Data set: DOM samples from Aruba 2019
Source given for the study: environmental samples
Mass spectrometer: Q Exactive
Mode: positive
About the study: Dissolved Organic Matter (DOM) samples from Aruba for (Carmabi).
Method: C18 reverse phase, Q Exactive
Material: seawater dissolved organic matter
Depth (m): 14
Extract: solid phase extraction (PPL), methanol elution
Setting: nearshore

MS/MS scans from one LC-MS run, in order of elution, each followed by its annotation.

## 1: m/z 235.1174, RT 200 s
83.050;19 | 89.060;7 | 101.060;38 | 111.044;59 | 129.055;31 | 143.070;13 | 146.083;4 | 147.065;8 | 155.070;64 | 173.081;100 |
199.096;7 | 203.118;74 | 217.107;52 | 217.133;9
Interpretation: Likely formula C10H18O6 ([M+H]+, ion C10H19O6+). Estimated probability 1.00.
Ranked candidates for C10H18O6 [M+H]+: 6-[2-(2-hydroxyethoxy)ethoxy]-6-oxohexanoic acid, O=C(O)CCCCC(=O)OCCOCCO, p=15% | bis(2-hydroxyethyl) hexanedioate, O=C(CCCCC(=O)OCCO)OCCO, p=6% | none of these, p=79%
Annotated peaks: 83.050 C5H7O+ | 89.060 C4H9O2+ | 101.060 C5H9O2+ | 111.044 C6H7O2+ | 129.055 C6H9O3+ | 143.070 C7H11O3+ | 147.065 C6H11O4+ | 155.070 C8H11O3+ | 173.081 C8H13O4+ | 199.096 C10H15O4+ | 217.107 C10H17O5+

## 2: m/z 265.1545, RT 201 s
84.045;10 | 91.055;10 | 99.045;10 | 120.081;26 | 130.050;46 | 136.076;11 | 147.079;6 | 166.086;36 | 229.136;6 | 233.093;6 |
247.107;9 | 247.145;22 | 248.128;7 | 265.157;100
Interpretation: Unknown.

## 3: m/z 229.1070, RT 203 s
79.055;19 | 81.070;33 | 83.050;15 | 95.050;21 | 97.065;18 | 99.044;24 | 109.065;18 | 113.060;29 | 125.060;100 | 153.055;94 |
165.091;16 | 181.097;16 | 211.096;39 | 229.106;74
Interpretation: Composition C11H17O5+; not identified further. Estimated probability 1.00.
Annotated peaks: 79.055 C6H7+ | 81.070 C6H9+ | 83.050 C5H7O+ | 95.050 C6H7O+ | 97.065 C6H9O+ | 99.044 C5H7O2+ | 109.065 C7H9O+ | 113.060 C6H9O2+ | 125.060 C7H9O2+ | 153.055 C8H9O3+ | 165.091 C10H13O2+ | 211.096 C11H15O4+ | 229.106 C11H17O5+ precursor

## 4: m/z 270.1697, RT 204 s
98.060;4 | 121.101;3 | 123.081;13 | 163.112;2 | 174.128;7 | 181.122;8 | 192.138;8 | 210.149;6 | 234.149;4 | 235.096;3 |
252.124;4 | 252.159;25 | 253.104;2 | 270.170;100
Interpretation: Composition C14H24NO4+; not identified further. Estimated probability 0.97.
Annotated peaks: 98.060 C5H8NO+ | 121.101 C9H13+ | 123.081 C8H11O+ | 163.112 C11H15O+ | 174.128 C12H16N+ | 181.122 C11H17O2+ | 192.138 C12H18NO+ | 210.149 C12H20NO2+ | 234.149 C14H20NO2+ | 252.159 C14H22NO3+ | 270.170 C14H24NO4+ precursor

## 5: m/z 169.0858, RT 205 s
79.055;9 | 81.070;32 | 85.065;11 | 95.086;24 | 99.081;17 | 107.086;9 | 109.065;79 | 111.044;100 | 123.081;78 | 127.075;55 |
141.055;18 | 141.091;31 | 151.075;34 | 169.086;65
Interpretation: Likely formula C9H12O3 ([M+H]+, ion C9H13O3+). Estimated probability 0.82.
Ranked candidates for C9H12O3 [M+H]+: 3-methyl-2-(3-oxobutyl)-2H-furan-5-one, CC(=O)CCC1OC(=O)C=C1C, p=11% | 3,5-dimethyl-5-(2-oxopropyl)furan-2-one, CC(=O)CC1(C)C=C(C)C(=O)O1, p=4% | 8-oxaspiro[4.5]decane-7,9-dione, O=C1CC2(CCCC2)CC(=O)O1, p=3% | none of these, p=82%
Annotated peaks: 79.055 C6H7+ | 81.070 C6H9+ | 85.065 C5H9O+ | 95.086 C7H11+ | 99.081 C6H11O+ | 107.086 C8H11+ | 109.065 C7H9O+ | 111.044 C6H7O2+ | 123.081 C8H11O+ | 127.075 C7H11O2+ | 141.055 C7H9O3+ | 141.091 C8H13O2+ | 151.075 C9H11O2+ | 169.086 C9H13O3+ precursor

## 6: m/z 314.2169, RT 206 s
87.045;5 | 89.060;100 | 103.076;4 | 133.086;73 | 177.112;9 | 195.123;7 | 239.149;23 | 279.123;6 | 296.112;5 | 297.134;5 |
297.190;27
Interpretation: Likely formula C13H28O7 ([M+NH4]+, ion C13H32NO7+). Likely class: Organooxygen compounds. Estimated probability 0.97.
Ranked candidates for C13H28O7 [M+NH4]+: hexaethylene glycol monomethyl ether, COCCOCCOCCOCCOCCOCCO, p=30% | OCCCOCCOCCOCCOCCOCCO, p=25% | CC(O)COCCOCCOCCOCCOCCO, p=7% | none of these, p=38%
Annotated peaks: 87.045 C4H7O2+ | 89.060 C4H9O2+ | 103.076 C5H11O2+ | 133.086 C6H13O3+ | 195.123 C8H19O5+ | 239.149 C10H23O6+ | 297.190 C13H29O7+

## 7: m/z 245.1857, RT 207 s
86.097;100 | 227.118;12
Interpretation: Likely formula C12H24N2O3 ([M+H]+, ion C12H25N2O3+). Estimated probability 0.97.
Annotated peaks: 86.097 C5H12N+

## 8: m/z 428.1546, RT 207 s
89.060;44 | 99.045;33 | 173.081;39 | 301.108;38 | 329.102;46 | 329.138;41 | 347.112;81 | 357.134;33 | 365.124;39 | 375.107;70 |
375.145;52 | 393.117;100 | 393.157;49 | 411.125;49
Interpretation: Composition C19H26NO10+; not identified further. Estimated probability 0.99.
Annotated peaks: 89.060 C4H9O2+ | 99.045 C5H7O2+ | 173.081 C8H13O4+ | 301.108 C17H17O5+ | 329.102 C18H17O6+ | 347.112 C18H19O7+ | 365.124 C18H21O8+ | 375.107 C19H19O8+ | 393.117 C19H21O9+
